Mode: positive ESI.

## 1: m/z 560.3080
strong (>30%): 215.139 [C10H19N2O3+] 312.192 [C15H26N3O4+]
medium (5-30%): 216.142 313.195
weak (<5%): 120.081 [C8H10N+] 176.106 [C11H14NO+] 195.112 [C10H15N2O2+]
What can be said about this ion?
C28H42N5O7+; most likely C28H41N5O7 as [M+H]+. No structure assigned. Likely class: Polypeptides. Estimated probability 0.99. It comes off at 3.8 min.
Possible structures for C28H41N5O7 [M+H]+ (probability): CC(C)C(NC(=O)C1CCCN1C(=O)C1CCCN1C(=O)C(NC(=O)C(N)Cc1ccccc1)C(C)O)C(=O)O (in silico), p=0.22; not listed, p=0.78

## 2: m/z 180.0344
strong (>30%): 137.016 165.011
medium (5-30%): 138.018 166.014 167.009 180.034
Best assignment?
C6H6N5S+ fits the precursor and fragments; [M+H]+ of C6H5N5S. Structure not assigned. It comes off at 4.5 min.

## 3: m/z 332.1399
strong (>30%): 245.108 288.150 [C16H19FN3O+] 314.129 [C17H17FN3O2+]
medium (5-30%): 175.065 [C10H8FN2+] 176.074 189.045 [C10H6FN2O+] 191.063 203.060 204.069 205.075 217.081 218.082 [C12H12NO3+] 231.058 [C12H8FN2O2+] 231.094 [C13H12FN2O+] 232.059 232.099 240.118 [C16H15FN+] 246.111 268.143 289.155 315.138 332.138 [C17H19FN3O3+ precursor]
weak (<5%): 110.072 120.083 [C5H11FNO+] 189.081 [C11H10FN2+] 227.103 284.142 286.136 [C16H17FN3O+]
Identity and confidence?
C17H19FN3O3+; most likely C17H18FN3O3 as [M+H]+. No structure assigned. Likely class: Quinolines and derivatives. Estimated probability 0.98. It comes off at 4.0 min.

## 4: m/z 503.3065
strong (>30%): 133.086 [C6H13O3+] 177.112 [C8H17O4+]
medium (5-30%): 134.088 173.128 175.096 [C8H15O4+] 178.115 221.137 [C10H21O5+]
weak (<5%): 131.070 [C6H11O3+]
Best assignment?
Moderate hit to undecaethylene glycol, C(COCCOCCOCCOCCOCCOCCOCCOCCOCCO)OCCO; C22H46O12 as [M+H]+. The formula is firmer than the structure. Compound class: Organic oxygen compounds / Organooxygen compounds. It comes off at 3.7 min.

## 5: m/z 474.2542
strong (>30%): 183.112 [C9H15N2O2+] 187.108 [C8H15N2O3+] 200.139 [C9H18N3O2+] 201.123 [C9H17N2O3+] 212.090 229.117 [C10H17N2O4+] 246.142 298.138 [C13H20N3O5+] 344.145 [C14H22N3O7+]
medium (5-30%): 110.070 [C5H8N3+] 129.104 141.102 [C7H13N2O+] 147.073 157.094 166.085 [C9H12NO2+] 185.055 [C7H9N2O4+] 195.043 [C13H7O2+] 212.067 [C8H10N3O4+] 213.049 215.140 [C10H19N2O3+] 228.135 [C10H18N3O3+] 230.076 [C8H12N3O5+] 231.062 [C8H11N2O6+] 263.098 [C8H15N4O6+] 280.129 [C13H18N3O4+] 299.138 [C17H19N2O3+] 326.136 345.150
Best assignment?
The ion is C20H36N5O8+. Estimated probability 0.96. It comes off at 2.9 min.

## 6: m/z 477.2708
strong (>30%): 116.070 [C5H10NO2+] 136.075 [C8H10NO+] 171.149 [C9H19N2O+] 199.144 [C10H19N2O2+] 279.134 [C14H19N2O4+]
medium (5-30%): 119.049 [C8H7O+] 137.079 280.136
weak (<5%): 172.151 200.146
What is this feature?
C24H37N4O6+; most likely C24H36N4O6 as [M+H]+. No structure assigned. Estimated probability 0.99. It comes off at 3.2 min.
Possible structures for C24H36N4O6 [M+H]+ (probability): CC(C)C(N)C(=O)NC(C(=O)NC(Cc1ccc(O)cc1)C(=O)N1CCCC1C(=O)O)C(C)C (in silico), p=0.22; not listed, p=0.78

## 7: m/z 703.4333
strong (>30%): 199.179 227.173 279.131 [C9H19N4O6+] 326.240
medium (5-30%): 116.069 136.074 171.147 185.162 199.144 [C10H19N2O2+] 213.157 228.176 235.141 263.135 [C9H19N4O5+] 277.152 280.135 312.226 327.243 362.204 376.219 [C15H30N5O6+] 390.233 [C16H32N5O6+] 397.311 425.309 426.311 444.281 [C20H38N5O6+] 475.284 [C20H39N6O7+] 489.301 [C21H41N6O7+] 560.373 588.372 [C31H50N5O6+]
Which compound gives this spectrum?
C36H59N6O8+; most likely C36H58N6O8 as [M+H]+. No structure assigned. Estimated probability 0.99. It comes off at 4.8 min.
Possible structures for C36H58N6O8 [M+H]+ (probability): CC(C)CC(N)C(=O)NC(CC(C)C)C(=O)NC(C(=O)NC(C(=O)NC(Cc1ccc(O)cc1)C(=O)N1CCCC1C(=O)O)C(C)C)C(C)C (in silico), p=0.11; not listed, p=0.89

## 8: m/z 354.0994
strong (>30%): 189.055 [C11H9O3+] 274.142 [C16H20NO3+]
medium (5-30%): 123.043 [C7H7O2+] 133.067 [C6H13OS+] 134.090 135.075 136.075 [C8H10NO+] 136.100 137.084 143.049 [C10H7O+] 144.082 [C10H10N+] 147.042 [C9H7O2+] 151.100 152.104 153.106 161.059 [C10H9O2+] 161.130 162.066 162.135 171.044 [C11H7O2+] 188.044 190.059 191.058 259.771 273.135 275.147 295.195 354.096 [C16H20NO6S+ precursor]
Annotation?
C16H20NO6S+; most likely C16H19NO6S as [M+H]+. No structure assigned. Estimated probability 0.95. It comes off at 5.3 min.
Possible structures for C16H19NO6S [M+H]+ (probability): O=C(C=CC=Cc1ccc(O)c(OS(=O)(=O)O)c1)N1CCCCC1 (in silico), p=0.08; O=C(C=CC=Cc1ccc(OS(=O)(=O)O)c(O)c1)N1CCCCC1 (in silico), p=0.07; not listed, p=0.85

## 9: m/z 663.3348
strong (>30%): 169.096 [C8H13N2O2+] 286.176 [C13H24N3O4+]
medium (5-30%): 120.080 [C8H10N+] 141.102 [C7H13N2O+] 181.096 [C9H13N2O2+] 189.123 [C8H17N2O3+] 199.107 [C9H15N2O3+] 231.113 [C13H15N2O2+] 249.123 [C13H17N2O3+] 270.145 [C12H20N3O4+] 277.117 287.178 360.156 378.166 387.223
weak (<5%): 171.113 [C8H15N2O2+] 186.089 259.108 [C14H15N2O3+] 314.148 388.222 [C21H30N3O4+]
Identity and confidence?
C31H47N6O10+; most likely C31H46N6O10 as [M+H]+. No structure assigned. Likely class: Polypeptides. Estimated probability 0.92. It comes off at 3.8 min.
Possible structures for C31H46N6O10 [M+H]+ (probability): CC(NC(=O)C1CCCN1C(=O)C(NC(=O)C(Cc1ccccc1)NC(=O)C(N)CCC(=O)O)C(C)O)C(=O)NC(C(=O)O)C(C)C (in silico), p=0.19; not listed, p=0.81

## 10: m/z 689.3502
strong (>30%): 215.139 [C10H19N2O3+] 312.192 [C15H26N3O4+]
medium (5-30%): 249.123 [C13H17N2O3+] 313.195 413.240 687.377
What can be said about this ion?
C33H49N6O10+; most likely C33H48N6O10 as [M+H]+. No structure assigned. Likely class: Polypeptides. Estimated probability 0.96. It comes off at 4.0 min.
Possible structures for C33H48N6O10 [M+H]+ (probability): CC(C)C(NC(=O)C1CCCN1C(=O)C1CCCN1C(=O)C(NC(=O)C(Cc1ccccc1)NC(=O)C(N)CCC(=O)O)C(C)O)C(=O)O (in silico), p=0.21; not listed, p=0.79

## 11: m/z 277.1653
strong (>30%): 147.044 [C9H7O2+ coumaroyl acylium]
medium (5-30%): 114.103 [C5H12N3+ from *CCCCN=C(N)N] 119.049 [C8H7O+ from *C=Cc1ccc(O)cc1] 148.046 218.116
Which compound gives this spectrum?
C14H20N4O2, seen as [M+H]+. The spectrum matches Coumaroyl agmatine, NC(N)=NCCCCNC(=O)C=Cc1ccc(O)cc1 (MSI level 2). Class: Phenylpropanoids and polyketides > Cinnamic acids and derivatives. It comes off at 2.8 min.

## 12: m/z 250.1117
strong (>30%): 134.045 [C5H4N5+] 182.049 [C6H8N5S+]
medium (5-30%): 152.054 165.022 [C6H5N4S+] 167.025 183.049 184.045 194.048 [C7H8N5S+]
weak (<5%): 150.000
Annotation?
C11H16N5S+; most likely C11H15N5S as [M+H]+. No structure assigned. Likely class: Imidazopyrimidines. Estimated probability 0.96. It comes off at 5.7 min.
Possible structures for C11H15N5S [M+H]+ (probability): N-(3-methylbut-2-enyl)-2-methylsulfanyl-7H-purin-6-amine, CSc1nc(NCC=C(C)C)c2[nH]cnc2n1, p=0.34; not listed, p=0.66

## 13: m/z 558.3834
strong (>30%): 199.179 227.174 [C12H23N2O2+] 233.149 [C10H21N2O4+]
medium (5-30%): 112.073 120.080 [C8H10N+] 128.110 132.101 [C6H14NO2+] 173.128 [C8H17N2O2+] 185.162 187.140 200.180 201.122 202.124 207.113 [C11H15N2O2+] 209.128 [C11H17N2O2+] 213.156 215.137 228.175 229.152 230.157 243.132 310.210 314.208 [C15H28N3O4+] 326.243 [C17H32N3O3+] 329.164 332.212 409.279 [C21H37N4O4+] 427.287
Which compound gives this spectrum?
C27H52N5O7+; most likely C27H51N5O7 as [M+H]+. No structure assigned. Estimated probability 0.96. It comes off at 4.9 min.

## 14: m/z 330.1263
strong (>30%): 149.070 [C8H9N2O+ from *c1nc2cc(OC)ccc2[nH]1] 150.091 [C9H12NO+ from *Cc1ncc(C)c(OC)c1C] 182.063 [C9H12NOS+ from *SCc1ncc(C)c(OC)c1C]
medium (5-30%): 120.080 [C8H10N+] 134.047 136.075 [C8H10NO+ from *c1ncc(C)c(OC)c1C] 151.097 166.032 [C8H8NOS+] 183.065 297.146 330.126 [C17H20N3O2S+ precursor]
weak (<5%): 168.101 [C9H14NO2+]
What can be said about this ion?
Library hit: Ufiprazole; C17H19N3O2S; [M+H]+; COc1ccc2[nH]c(SCc3ncc(C)c(OC)c3C)nc2c1. Belongs to Organoheterocyclic compounds > Benzimidazoles. It comes off at 4.5 min.

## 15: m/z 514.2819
strong (>30%): 227.142 [C16H19O+] 253.161 [C15H25OS+] 317.227 335.235 [C24H31O+] 353.246 [C24H33O2+] 460.254 [C26H38NO4S+] 478.260 [C26H40NO5S+]
medium (5-30%): 110.070 126.020 161.129 175.114 [C9H19OS+] 180.101 [C10H14NO2+] 208.064 [C7H14NO4S+] 209.131 [C16H17+] 211.147 [C16H19+] 227.177 228.142 [C12H22NOS+] 235.149 241.130 261.169 307.245 335.278 336.241 354.251 371.255 [C24H35O3+] 375.156 379.187 471.212
What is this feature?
C26H44NO7S+; most likely C26H43NO7S as [M+H]+. No structure assigned. Likely class: Steroids and steroid derivatives. Estimated probability 0.92. It comes off at 5.4 min.
Possible structures for C26H43NO7S [M+H]+ (probability): 7-oxo-taurodeoxycholate, CC(CCC(=O)NCCS(=O)(=O)O)C1CCC2C3C(=O)CC4CC(O)CCC4(C)C3CC(O)C12C, p=0.28; CC(CCC(=O)NCCS(=O)(=O)O)C1CCC2C3C(=O)C(O)C4CC(O)CCC4(C)C3CCC12C (in silico), p=0.05; not listed, p=0.67

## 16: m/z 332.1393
strong (>30%): 245.107 288.150 [C16H19FN3O+] 332.139 [C17H19FN3O3+ precursor]
medium (5-30%): 130.052 133.061 [C4H9N2O3+] 137.046 166.082 176.037 189.048 191.059 192.059 199.062 204.068 205.074 211.030 217.097 227.111 231.055 [C12H8FN2O2+] 231.095 232.062 246.108 259.071 268.140 286.135 [C16H17FN3O+] 289.154 314.131 [C17H17FN3O2+] 314.210 318.035
Best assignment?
C17H19FN3O3+; most likely C17H18FN3O3 as [M+H]+. No structure assigned. Likely class: Quinolines and derivatives. Estimated probability 1.00. It comes off at 5.5 min.

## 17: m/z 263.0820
strong (>30%): 204.033 245.072 [C13H10FN2O2+] 263.082 [C13H12FN2O3+ precursor]
medium (5-30%): 148.042 177.083 [C10H10FN2+] 189.081 [C11H10FN2+] 205.036 217.077 [C12H10FN2O+] 246.075
weak (<5%): 130.065 169.077 176.036 [C9H6NO3+] 203.059 222.044
What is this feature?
C13H12FN2O3+; most likely C13H11FN2O3 as [M+H]+. No structure assigned. Likely class: Quinolines and derivatives. Estimated probability 0.99. It comes off at 4.5 min.
Possible structures for C13H11FN2O3 [M+H]+ (probability): Nc1cc2c(cc1F)c(=O)c(C(=O)O)cn2C1CC1, p=0.38; not listed, p=0.62

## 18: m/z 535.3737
strong (>30%): 517.362 [C30H49N2O5+] 535.374 [C30H51N2O6+ precursor]
medium (5-30%): 129.102 [C6H13N2O+] 130.086 [C6H12NO2+] 147.113 [C6H15N2O2+] 317.226 335.236 353.246 481.340 [C30H45N2O3+] 499.350 [C30H47N2O4+] 518.366
weak (<5%): 159.117 [C12H15+] 209.131 211.147 [C16H19+] 227.143 [C16H19O+] 253.160 [C18H21O+] 307.240 336.241 354.249 500.354 519.366
What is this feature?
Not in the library, but it fragments like Lys-DCA (CC(CCC(=O)NC(CCCCN)C(=O)O)C1CCC2C3CCC4CC(O)CCC4(C)C3CC(O)C12C) offset by +13.9793 = +O -H2. 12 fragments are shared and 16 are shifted. Formula C30H50N2O6, [M+H]+. Reads as CH2 oxidized to a carbonyl. The link is tentative. It comes off at 5.2 min.

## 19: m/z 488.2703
strong (>30%): 143.117 [C7H15N2O+] 159.077 [C6H11N2O3+] 171.112 [C8H15N2O2+] 187.070 [C7H11N2O4+] 200.138 [C9H18N3O2+] 286.137
medium (5-30%): 129.102 [C6H13N2O+] 132.103 [C6H14NO2+] 141.064 157.133 [C8H17N2O+] 172.118 181.104 183.112 [C9H15N2O2+] 187.108 [C8H15N2O3+] 201.121 203.137 209.103 228.134 [C10H18N3O3+] 229.116 229.152 253.125 258.107 [C10H16N3O5+] 261.147 272.166 287.141 318.164 357.177 [C15H25N4O6+] 389.207
Best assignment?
C21H38N5O8+; most likely C21H37N5O8 as [M+H]+. No structure assigned. Estimated probability 0.94. It comes off at 2.9 min.
Possible structures for C21H37N5O8 [M+H]+ (probability): CC(C)CC(NC(=O)C(C)NC(=O)C(CC(=O)O)NC(=O)C(C)NC(=O)C(N)C(C)C)C(=O)O (in silico), p=0.08; CCC(C)C(NC(=O)C(C)NC(=O)C(CC(=O)O)NC(=O)C(C)NC(=O)C(N)C(C)C)C(=O)O (in silico), p=0.03; not listed, p=0.89

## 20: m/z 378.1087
strong (>30%): 217.040 257.072 [C14H10FN2O2+] 360.098 [C17H15FN3O5+] 378.108 [C17H17FN3O6+ precursor]
medium (5-30%): 120.081 189.082 [C11H10FN2+] 217.134 218.045 258.075 275.082 [C14H12FN2O3+] 303.076 [C15H12FN2O4+] 321.088 [C15H14FN2O5+] 360.145 361.103
weak (<5%): 110.072 129.101 130.085 [C6H12NO2+] 136.075 [C8H10NO+] 162.071 [C10H9FN+] 187.143 188.071 201.082 [C12H10FN2+] 215.138 235.050 239.152 263.136
Annotation?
C17H17FN3O6+; most likely C17H16FN3O6 as [M+H]+. No structure assigned. Likely class: Carboxylic acids and derivatives. Estimated probability 0.91. It comes off at 4.0 min.
Possible structures for C17H16FN3O6 [M+H]+ (probability): O=C(O)CNC(=O)CNc1cc2c(cc1F)c(=O)c(C(=O)O)cn2C1CC1 (in silico), p=0.11; not listed, p=0.89

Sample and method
Listed for the study as a whole: Homo sapiens, Rattus norvegicus
Mass spectrometer: maXis
Preparation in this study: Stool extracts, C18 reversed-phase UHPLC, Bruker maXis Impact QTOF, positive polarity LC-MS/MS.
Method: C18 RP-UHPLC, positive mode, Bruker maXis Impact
Material: stool
Data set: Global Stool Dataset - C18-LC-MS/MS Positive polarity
